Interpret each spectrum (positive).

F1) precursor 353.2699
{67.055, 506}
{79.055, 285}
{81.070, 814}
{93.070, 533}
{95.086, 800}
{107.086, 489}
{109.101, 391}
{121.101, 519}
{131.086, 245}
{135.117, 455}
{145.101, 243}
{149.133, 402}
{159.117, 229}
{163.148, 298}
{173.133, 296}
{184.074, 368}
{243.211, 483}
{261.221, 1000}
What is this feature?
[M+H]+ of MG 18:3, C21H36O4; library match, given at the level the spectrum supports. Double-bond position and branching are not determined. Belongs to monoacylglycerol. Retention time: 5.0 min.
Assigned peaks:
67.055 C5H7+
79.055 C6H7+
81.070 C6H9+
93.070 C7H9+
95.086 C7H11+
107.086 C8H11+
109.101 C8H13+
131.086 C10H11+
135.117 C10H15+
145.101 C11H13+
149.133 C11H17+
159.117 C12H15+
163.148 C12H19+
173.133 C13H17+
243.211 C18H27+
261.221 C18H29O+ loss of C3H8O3

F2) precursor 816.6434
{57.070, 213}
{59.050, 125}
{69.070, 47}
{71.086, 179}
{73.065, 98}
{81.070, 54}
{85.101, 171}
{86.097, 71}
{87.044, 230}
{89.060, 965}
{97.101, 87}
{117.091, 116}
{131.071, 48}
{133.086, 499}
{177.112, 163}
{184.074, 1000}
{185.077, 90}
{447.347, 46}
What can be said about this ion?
Lipid: PC 38:1 (C46H90NO8P, [M+H]+). Retention time: 6.2 min.
Assigned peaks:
57.070 C4H9+
59.050 C3H7O+
69.070 C5H9+
71.086 C5H11+
73.065 C4H9O+
81.070 C6H9+
85.101 C6H13+
86.097 C5H12N+
87.044 C4H7O2+
97.101 C7H13+
117.091 C6H13O2+
131.071 C6H11O3+
184.074 C5H15NO4P+
447.347 C28H47O4+

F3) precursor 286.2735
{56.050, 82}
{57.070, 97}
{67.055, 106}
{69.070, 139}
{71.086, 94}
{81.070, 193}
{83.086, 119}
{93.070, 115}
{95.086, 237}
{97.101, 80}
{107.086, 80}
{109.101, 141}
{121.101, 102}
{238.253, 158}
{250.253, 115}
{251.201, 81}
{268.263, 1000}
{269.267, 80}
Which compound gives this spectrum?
C17H36NO2+; most likely C17H35NO2 as [M+H]+. No structure assigned. Estimated probability 0.93. Retention time: 4.9 min.
Assigned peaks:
56.050 C3H6N+
57.070 C4H9+
67.055 C5H7+
69.070 C5H9+
71.086 C5H11+
81.070 C6H9+
83.086 C6H11+
93.070 C7H9+
95.086 C7H11+
97.101 C7H13+
107.086 C8H11+
109.101 C8H13+
238.253 C16H32N+ loss of CH4O2
250.253 C17H32N+ loss of 2 H2O
268.263 C17H34NO+ loss of H2O

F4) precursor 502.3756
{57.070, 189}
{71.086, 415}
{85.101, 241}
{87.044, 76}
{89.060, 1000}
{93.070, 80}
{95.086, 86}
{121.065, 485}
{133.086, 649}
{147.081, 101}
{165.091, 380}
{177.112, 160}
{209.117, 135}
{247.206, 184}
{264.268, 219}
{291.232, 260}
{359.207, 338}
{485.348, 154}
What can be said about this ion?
The ion is C27H52NO7+. Estimated probability 0.95. Retention time: 5.4 min.
Assigned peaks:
57.070 C4H9+
71.086 C5H11+
85.101 C6H13+
87.044 C4H7O2+
93.070 C7H9+
95.086 C7H11+
121.065 C8H9O+
147.081 C10H11O+
165.091 C10H13O2+
209.117 C12H17O3+
247.206 C17H27O+
264.268 C18H34N+
359.207 C18H31O7+
485.348 C27H49O7+ loss of NH3

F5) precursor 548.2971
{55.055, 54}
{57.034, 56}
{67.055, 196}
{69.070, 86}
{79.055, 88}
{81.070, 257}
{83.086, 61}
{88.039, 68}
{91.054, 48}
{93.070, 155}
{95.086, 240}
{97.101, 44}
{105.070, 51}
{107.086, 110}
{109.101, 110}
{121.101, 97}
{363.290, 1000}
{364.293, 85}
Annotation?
The ion is C26H47NO9P+. Class: Glycerophospholipids. Estimated probability 0.93. Retention time: 5.0 min.
Assigned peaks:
55.055 C4H7+
57.034 C3H5O+
67.055 C5H7+
69.070 C5H9+
79.055 C6H7+
81.070 C6H9+
83.086 C6H11+
88.039 C3H6NO2+
91.054 C7H7+
93.070 C7H9+
95.086 C7H11+
97.101 C7H13+
105.070 C8H9+
107.086 C8H11+
109.101 C8H13+
363.290 C23H39O3+

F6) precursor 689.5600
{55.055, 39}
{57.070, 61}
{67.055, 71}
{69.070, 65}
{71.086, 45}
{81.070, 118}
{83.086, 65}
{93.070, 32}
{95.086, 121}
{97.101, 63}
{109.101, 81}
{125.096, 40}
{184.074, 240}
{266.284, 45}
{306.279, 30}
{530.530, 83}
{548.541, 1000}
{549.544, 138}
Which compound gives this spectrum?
The ion is C38H78N2O6P+. Class: Organic phosphoric acids and derivatives. Estimated probability 1.00. Retention time: 5.6 min.
Assigned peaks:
57.070 C4H9+
67.055 C5H7+
69.070 C5H9+
71.086 C5H11+
81.070 C6H9+
83.086 C6H11+
95.086 C7H11+
97.101 C7H13+
109.101 C8H13+
184.074 C5H15NO4P+
266.284 C18H36N+
530.530 C36H68NO+
548.541 C36H70NO2+

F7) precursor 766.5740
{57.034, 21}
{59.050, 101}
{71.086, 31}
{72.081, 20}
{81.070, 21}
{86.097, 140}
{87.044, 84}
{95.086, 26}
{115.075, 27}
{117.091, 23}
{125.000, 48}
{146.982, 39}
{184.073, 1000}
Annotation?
The ion is C44H81NO7P+. Class: Glycerophospholipids. Estimated probability 1.00. Retention time: 6.3 min.
Assigned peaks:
59.050 C3H7O+
86.097 C5H12N+
87.044 C4H7O2+
125.000 C2H6O4P+
184.073 C5H15NO4P+

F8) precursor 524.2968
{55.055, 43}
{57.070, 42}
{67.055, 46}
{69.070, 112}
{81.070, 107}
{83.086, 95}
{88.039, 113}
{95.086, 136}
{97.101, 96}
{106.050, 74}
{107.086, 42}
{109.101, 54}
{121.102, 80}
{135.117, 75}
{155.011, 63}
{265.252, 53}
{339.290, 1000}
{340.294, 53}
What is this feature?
C24H46NO9P, [M+H]+: LPS 18:1 or an isomer (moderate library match). Double-bond position and branching are not determined. (lysophosphatidylserine). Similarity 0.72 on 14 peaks. Retention time: 7.8 min.
Assigned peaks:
81.070 C6H9+
88.039 C3H6NO2+
106.050 C3H8NO3+
109.101 C8H13+
155.011 C3H8O5P+
265.252 C18H33O+
339.290 C21H39O3+

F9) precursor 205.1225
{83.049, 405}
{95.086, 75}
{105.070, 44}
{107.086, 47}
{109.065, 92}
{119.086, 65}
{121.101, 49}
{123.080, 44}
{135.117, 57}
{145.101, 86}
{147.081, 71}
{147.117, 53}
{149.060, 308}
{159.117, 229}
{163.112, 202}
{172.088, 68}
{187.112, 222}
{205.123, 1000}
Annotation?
The ion is C13H17O2+. Estimated probability 0.99. Retention time: 5.0 min.
Assigned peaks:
83.049 C5H7O+
95.086 C7H11+
105.070 C8H9+
107.086 C8H11+ loss of C5H6O2
109.065 C7H9O+ loss of C6H8O
119.086 C9H11+ loss of C4H6O2
135.117 C10H15+ loss of C3H2O2
145.101 C11H13+ loss of C2H4O2
147.081 C10H11O+ loss of C3H6O
147.117 C11H15+ loss of C2H2O2
149.060 C9H9O2+ loss of C4H8
159.117 C12H15+ loss of CH2O2
163.112 C11H15O+ loss of C2H2O
172.088 C12H12O+•
187.112 C13H15O+ loss of H2O
205.123 C13H17O2+ precursor

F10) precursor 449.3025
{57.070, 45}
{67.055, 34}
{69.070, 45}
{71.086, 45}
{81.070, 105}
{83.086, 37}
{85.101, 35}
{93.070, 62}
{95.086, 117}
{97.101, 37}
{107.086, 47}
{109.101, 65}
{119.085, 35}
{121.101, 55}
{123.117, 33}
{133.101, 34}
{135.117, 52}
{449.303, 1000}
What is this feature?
C28H42NaO3+; most likely C28H42O3 as [M+Na]+. No structure assigned. Another ion of the same compound would help confirm this. Estimated probability 0.91. Retention time: 5.7 min.
Assigned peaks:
57.070 C4H9+
67.055 C5H7+
69.070 C5H9+
71.086 C5H11+
81.070 C6H9+
83.086 C6H11+
85.101 C6H13+
93.070 C7H9+
95.086 C7H11+
97.101 C7H13+
107.086 C8H11+
109.101 C8H13+
119.085 C9H11+
123.117 C9H15+
135.117 C10H15+
449.303 C28H42NaO3+ precursor

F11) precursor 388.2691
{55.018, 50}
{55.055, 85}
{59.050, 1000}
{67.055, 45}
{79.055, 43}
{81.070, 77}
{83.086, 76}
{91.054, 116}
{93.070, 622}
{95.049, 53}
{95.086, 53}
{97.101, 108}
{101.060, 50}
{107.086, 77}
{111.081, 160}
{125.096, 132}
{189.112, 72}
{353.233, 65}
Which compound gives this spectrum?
C20H38NO6+; most likely C20H34O6 as [M+NH4]+. No structure assigned. Estimated probability 0.85. Retention time: 4.8 min.
Assigned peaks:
55.018 C3H3O+
55.055 C4H7+
59.050 C3H7O+
67.055 C5H7+
79.055 C6H7+
81.070 C6H9+
83.086 C6H11+
91.054 C7H7+
93.070 C7H9+
95.049 C6H7O+
95.086 C7H11+
97.101 C7H13+
101.060 C5H9O2+
107.086 C8H11+
111.081 C7H11O+
189.112 C9H17O4+
353.233 C20H33O5+ loss of H2O + NH3

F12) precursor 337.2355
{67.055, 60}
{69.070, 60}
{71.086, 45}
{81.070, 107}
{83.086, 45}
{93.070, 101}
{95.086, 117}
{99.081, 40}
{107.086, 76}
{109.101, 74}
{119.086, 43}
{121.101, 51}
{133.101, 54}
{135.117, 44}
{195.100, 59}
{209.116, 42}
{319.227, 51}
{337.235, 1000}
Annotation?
The ion is C20H33O4+. Estimated probability 1.00. Retention time: 5.0 min.
Assigned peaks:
67.055 C5H7+
69.070 C5H9+
71.086 C5H11+
81.070 C6H9+
83.086 C6H11+
93.070 C7H9+
95.086 C7H11+
99.081 C6H11O+
107.086 C8H11+
109.101 C8H13+
119.086 C9H11+
135.117 C10H15+
319.227 C20H31O3+ loss of H2O
337.235 C20H33O4+ precursor

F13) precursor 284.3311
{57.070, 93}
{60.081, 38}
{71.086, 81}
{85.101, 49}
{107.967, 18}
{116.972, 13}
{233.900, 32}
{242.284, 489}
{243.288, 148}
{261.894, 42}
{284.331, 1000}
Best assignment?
The ion is C19H42N+. Class: Organonitrogen compounds. Estimated probability 1.00. Retention time: 7.2 min.
Assigned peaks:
57.070 C4H9+
60.081 C3H10N+
71.086 C5H11+
85.101 C6H13+
242.284 C16H36N+ loss of C3H6
284.331 C19H42N+ precursor

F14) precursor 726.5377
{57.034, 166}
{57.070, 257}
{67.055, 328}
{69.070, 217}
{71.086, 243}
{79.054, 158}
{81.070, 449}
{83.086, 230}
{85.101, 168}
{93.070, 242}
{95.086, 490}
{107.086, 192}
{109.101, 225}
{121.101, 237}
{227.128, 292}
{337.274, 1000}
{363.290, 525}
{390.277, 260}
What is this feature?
Lipid PE O-36:4 (C41H76NO7P, [M+H]+); chains and positions are not fixed. Estimated probability 0.92. Retention time: 6.0 min.
Assigned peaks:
57.034 C3H5O+
57.070 C4H9+
67.055 C5H7+
69.070 C5H9+
71.086 C5H11+
79.054 C6H7+
81.070 C6H9+
83.086 C6H11+
85.101 C6H13+
93.070 C7H9+
95.086 C7H11+
107.086 C8H11+
109.101 C8H13+
227.128 C12H19O4+
337.274 C21H37O3+
363.290 C23H39O3+
390.277 C20H41NO4P+

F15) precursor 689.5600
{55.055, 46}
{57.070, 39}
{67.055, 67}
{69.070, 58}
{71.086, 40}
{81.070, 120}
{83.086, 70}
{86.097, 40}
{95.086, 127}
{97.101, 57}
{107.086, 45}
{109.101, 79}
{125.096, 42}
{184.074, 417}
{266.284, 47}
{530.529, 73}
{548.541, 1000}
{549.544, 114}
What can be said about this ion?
The ion is C38H78N2O6P+. Class: Organic phosphoric acids and derivatives. Estimated probability 1.00. Retention time: 5.2 min.
Assigned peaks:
55.055 C4H7+
67.055 C5H7+
69.070 C5H9+
71.086 C5H11+
81.070 C6H9+
83.086 C6H11+
86.097 C5H12N+
95.086 C7H11+
97.101 C7H13+
107.086 C8H11+
109.101 C8H13+
184.074 C5H15NO4P+
266.284 C18H36N+
530.529 C36H68NO+
548.541 C36H70NO2+

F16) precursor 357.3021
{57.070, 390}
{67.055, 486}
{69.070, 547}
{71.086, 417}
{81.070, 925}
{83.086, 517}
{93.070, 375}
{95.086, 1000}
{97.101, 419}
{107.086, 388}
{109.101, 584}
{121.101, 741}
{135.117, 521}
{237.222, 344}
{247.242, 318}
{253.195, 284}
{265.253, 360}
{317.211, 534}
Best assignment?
The ion is C21H41O4+. Class: Glycerolipids. Estimated probability 1.00. Retention time: 5.1 min.
Assigned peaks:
57.070 C4H9+
67.055 C5H7+
69.070 C5H9+
71.086 C5H11+
81.070 C6H9+
83.086 C6H11+
93.070 C7H9+
95.086 C7H11+
97.101 C7H13+
107.086 C8H11+
109.101 C8H13+
135.117 C10H15+
237.222 C16H29O+
247.242 C18H31+
265.253 C18H33O+ loss of C3H8O3

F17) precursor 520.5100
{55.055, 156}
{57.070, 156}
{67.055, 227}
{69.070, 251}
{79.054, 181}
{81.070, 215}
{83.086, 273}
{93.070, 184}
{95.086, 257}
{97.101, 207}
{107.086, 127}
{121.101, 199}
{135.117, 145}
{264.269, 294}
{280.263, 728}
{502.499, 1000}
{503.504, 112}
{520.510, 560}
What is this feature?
C34H66NO2+; most likely C34H67NO3 as [M+H-H2O]+. No structure assigned. Class: Sphingolipids. Estimated probability 0.91. Retention time: 7.6 min.
Assigned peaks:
55.055 C4H7+
57.070 C4H9+
67.055 C5H7+
69.070 C5H9+
79.054 C6H7+
81.070 C6H9+
83.086 C6H11+
93.070 C7H9+
95.086 C7H11+
97.101 C7H13+
107.086 C8H11+
135.117 C10H15+
264.269 C18H34N+
280.263 C18H34NO+
502.499 C34H64NO+ loss of H2O
520.510 C34H66NO2+ precursor

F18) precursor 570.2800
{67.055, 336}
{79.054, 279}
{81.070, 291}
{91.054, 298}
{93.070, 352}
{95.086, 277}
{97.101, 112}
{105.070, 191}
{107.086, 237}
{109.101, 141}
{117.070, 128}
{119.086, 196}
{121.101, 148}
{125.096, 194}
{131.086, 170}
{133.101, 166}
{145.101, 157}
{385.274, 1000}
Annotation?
The ion is C28H45NO9P+. Class: Glycerophospholipids. Estimated probability 1.00. Retention time: 5.0 min.
Assigned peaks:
67.055 C5H7+
79.054 C6H7+
81.070 C6H9+
91.054 C7H7+
93.070 C7H9+
95.086 C7H11+
97.101 C7H13+
105.070 C8H9+
107.086 C8H11+
109.101 C8H13+
117.070 C9H9+
119.086 C9H11+
131.086 C10H11+
145.101 C11H13+

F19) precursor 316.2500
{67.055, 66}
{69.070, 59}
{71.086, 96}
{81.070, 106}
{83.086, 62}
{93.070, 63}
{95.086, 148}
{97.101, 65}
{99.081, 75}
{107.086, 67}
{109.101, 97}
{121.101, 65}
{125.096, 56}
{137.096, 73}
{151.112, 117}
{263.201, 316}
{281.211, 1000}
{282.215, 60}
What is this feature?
The ion is C17H34NO4+. Estimated probability 1.00. Retention time: 4.9 min.
Assigned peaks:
67.055 C5H7+
69.070 C5H9+
71.086 C5H11+
81.070 C6H9+
83.086 C6H11+
93.070 C7H9+
95.086 C7H11+
97.101 C7H13+
99.081 C6H11O+
107.086 C8H11+
109.101 C8H13+
137.096 C9H13O+
151.112 C10H15O+
263.201 C17H27O2+ loss of 2 H2O + NH3
281.211 C17H29O3+ loss of H2O + NH3

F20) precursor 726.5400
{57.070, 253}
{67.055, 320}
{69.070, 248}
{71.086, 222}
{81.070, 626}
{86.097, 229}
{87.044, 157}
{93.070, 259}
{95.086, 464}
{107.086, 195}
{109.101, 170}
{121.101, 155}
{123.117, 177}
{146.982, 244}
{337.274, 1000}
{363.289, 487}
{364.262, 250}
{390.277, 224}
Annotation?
The ion is C41H77NO7P+. Class: Glycerophospholipids. Estimated probability 1.00. Retention time: 6.8 min.
Assigned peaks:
57.070 C4H9+
67.055 C5H7+
69.070 C5H9+
71.086 C5H11+
81.070 C6H9+
86.097 C5H12N+
87.044 C4H7O2+
93.070 C7H9+
95.086 C7H11+
107.086 C8H11+
109.101 C8H13+
123.117 C9H15+
337.274 C21H37O3+
363.289 C23H39O3+
390.277 C20H41NO4P+

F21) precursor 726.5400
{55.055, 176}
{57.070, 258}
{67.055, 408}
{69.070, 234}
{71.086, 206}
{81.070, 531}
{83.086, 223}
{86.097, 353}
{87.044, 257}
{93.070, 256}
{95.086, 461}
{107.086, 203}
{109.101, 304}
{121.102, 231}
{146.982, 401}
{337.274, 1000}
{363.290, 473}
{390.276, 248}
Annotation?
Lipid PE O-36:4 (C41H76NO7P, [M+H]+); chains and positions are not fixed. Estimated probability 0.91. Retention time: 7.5 min.
Assigned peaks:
55.055 C4H7+
57.070 C4H9+
67.055 C5H7+
69.070 C5H9+
71.086 C5H11+
81.070 C6H9+
83.086 C6H11+
86.097 C5H12N+
87.044 C4H7O2+
93.070 C7H9+
95.086 C7H11+
107.086 C8H11+
109.101 C8H13+
337.274 C21H37O3+
363.290 C23H39O3+
390.276 C20H41NO4P+

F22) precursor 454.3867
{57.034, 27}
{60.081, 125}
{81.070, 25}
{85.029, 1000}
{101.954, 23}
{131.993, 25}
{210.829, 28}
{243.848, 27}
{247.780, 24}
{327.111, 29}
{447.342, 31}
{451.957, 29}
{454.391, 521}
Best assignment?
The ion is C27H52NO4+. Class: Fatty Acyls. Estimated probability 1.00. Retention time: 6.8 min.
Assigned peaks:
60.081 C3H10N+
85.029 C4H5O2+
454.391 C27H52NO4+ precursor

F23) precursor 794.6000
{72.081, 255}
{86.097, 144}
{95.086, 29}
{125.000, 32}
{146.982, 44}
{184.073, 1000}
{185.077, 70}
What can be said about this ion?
C46H85NO7P+; most likely C46H84NO7P as [M+H]+. No structure assigned. Class: Glycerophospholipids. Estimated probability 0.94. Retention time: 6.3 min.
Assigned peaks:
72.081 C4H10N+
86.097 C5H12N+
184.073 C5H15NO4P+

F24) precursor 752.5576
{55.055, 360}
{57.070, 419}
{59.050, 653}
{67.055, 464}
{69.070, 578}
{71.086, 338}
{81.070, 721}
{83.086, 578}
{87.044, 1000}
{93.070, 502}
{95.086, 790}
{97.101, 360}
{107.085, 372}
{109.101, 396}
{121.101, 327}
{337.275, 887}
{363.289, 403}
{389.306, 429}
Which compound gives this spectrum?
The ion is C43H79NO7P+. Class: Glycerophospholipids. Estimated probability 0.97. Retention time: 5.9 min.
Assigned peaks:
55.055 C4H7+
57.070 C4H9+
59.050 C3H7O+
67.055 C5H7+
69.070 C5H9+
71.086 C5H11+
81.070 C6H9+
83.086 C6H11+
87.044 C4H7O2+
93.070 C7H9+
95.086 C7H11+
97.101 C7H13+
107.085 C8H11+
109.101 C8H13+
337.275 C21H37O3+
363.289 C23H39O3+
389.306 C25H41O3+

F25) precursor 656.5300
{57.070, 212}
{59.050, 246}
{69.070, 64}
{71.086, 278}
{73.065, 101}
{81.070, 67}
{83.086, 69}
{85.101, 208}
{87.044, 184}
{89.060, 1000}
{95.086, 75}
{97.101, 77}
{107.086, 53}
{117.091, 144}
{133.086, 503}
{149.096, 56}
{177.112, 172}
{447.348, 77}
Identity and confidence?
C34H74NO10+; most likely C34H70O10 as [M+NH4]+. No structure assigned. Estimated probability 0.97. Retention time: 5.9 min.
Possible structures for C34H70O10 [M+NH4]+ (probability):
0.43 CCCCCCCCCCCCCCCCOCCOCCOCCOCCOCCOCCOCCOCCOCCO
0.04 CCCCCCCCCCCCCCOCC(C)OCC(C)OCCOCCOCCOCCOCCOCCOCCO
0.53 none of these
Assigned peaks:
57.070 C4H9+
59.050 C3H7O+
69.070 C5H9+
71.086 C5H11+
73.065 C4H9O+
81.070 C6H9+
83.086 C6H11+
85.101 C6H13+
87.044 C4H7O2+
95.086 C7H11+
97.101 C7H13+
107.086 C8H11+
117.091 C6H13O2+
149.096 C10H13O+

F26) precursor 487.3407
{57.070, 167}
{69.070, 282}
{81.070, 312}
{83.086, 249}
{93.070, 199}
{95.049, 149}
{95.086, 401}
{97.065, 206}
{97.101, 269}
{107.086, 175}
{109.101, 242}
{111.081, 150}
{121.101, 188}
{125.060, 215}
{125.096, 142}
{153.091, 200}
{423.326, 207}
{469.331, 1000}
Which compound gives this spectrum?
Best ion formula, uncertain: C30H47O5+. Another ion of the same compound would help confirm this. Estimated probability 0.86. Retention time: 5.6 min.
Assigned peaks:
57.070 C4H9+
69.070 C5H9+
81.070 C6H9+
83.086 C6H11+
93.070 C7H9+
95.049 C6H7O+
95.086 C7H11+
97.065 C6H9O+
97.101 C7H13+
107.086 C8H11+
109.101 C8H13+
111.081 C7H11O+
125.060 C7H9O2+
153.091 C9H13O2+
423.326 C29H43O2+ loss of CH2O2 + H2O
469.331 C30H45O4+ loss of H2O

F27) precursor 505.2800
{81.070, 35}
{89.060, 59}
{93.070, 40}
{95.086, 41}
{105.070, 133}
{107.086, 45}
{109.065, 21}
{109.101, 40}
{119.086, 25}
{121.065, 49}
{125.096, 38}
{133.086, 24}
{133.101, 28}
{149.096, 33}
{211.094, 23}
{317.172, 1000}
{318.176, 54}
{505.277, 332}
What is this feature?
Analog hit: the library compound | CC=C(C)C(=O)OC1CC2(C)OC2C(OC(C)=O)C2(C)CCC(O)(C(C)C)C12 | [M+Na]+ | delta +88.0524 | +C4H8O2. Ion C26H42NaO8+, neutral C26H42O8. The formula is firmer than the structure. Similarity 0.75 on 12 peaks. Retention time: 4.8 min.
Assigned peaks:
93.070 C7H9+
105.070 C8H9+
107.086 C8H11+
109.101 C8H13+
119.086 C9H11+
211.094 C9H16NaO4+
317.172 C17H26NaO4+
505.277 C26H42NaO8+ precursor

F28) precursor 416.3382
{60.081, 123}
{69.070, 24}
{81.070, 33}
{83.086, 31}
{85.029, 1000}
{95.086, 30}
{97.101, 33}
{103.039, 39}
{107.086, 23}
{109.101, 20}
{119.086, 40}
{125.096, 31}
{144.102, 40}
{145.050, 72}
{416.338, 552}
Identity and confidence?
Level 3: CAR 16:0;O | C23H45NO5 | [M+H]+. Retention time: 5.1 min.
Assigned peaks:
60.081 C3H10N+
85.029 C4H5O2+
119.086 C9H11+
145.050 C6H9O4+
416.338 C23H46NO5+ precursor

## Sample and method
Species: Homo sapiens
Acquired on: Q Exactive
Clinical group: healthy
Material: vagina
Extract: ethanol-water (9:1)
Method: C18 positive ESI, Q Exactive
Data set: Amerindians UrbanizationGradient
MassIVE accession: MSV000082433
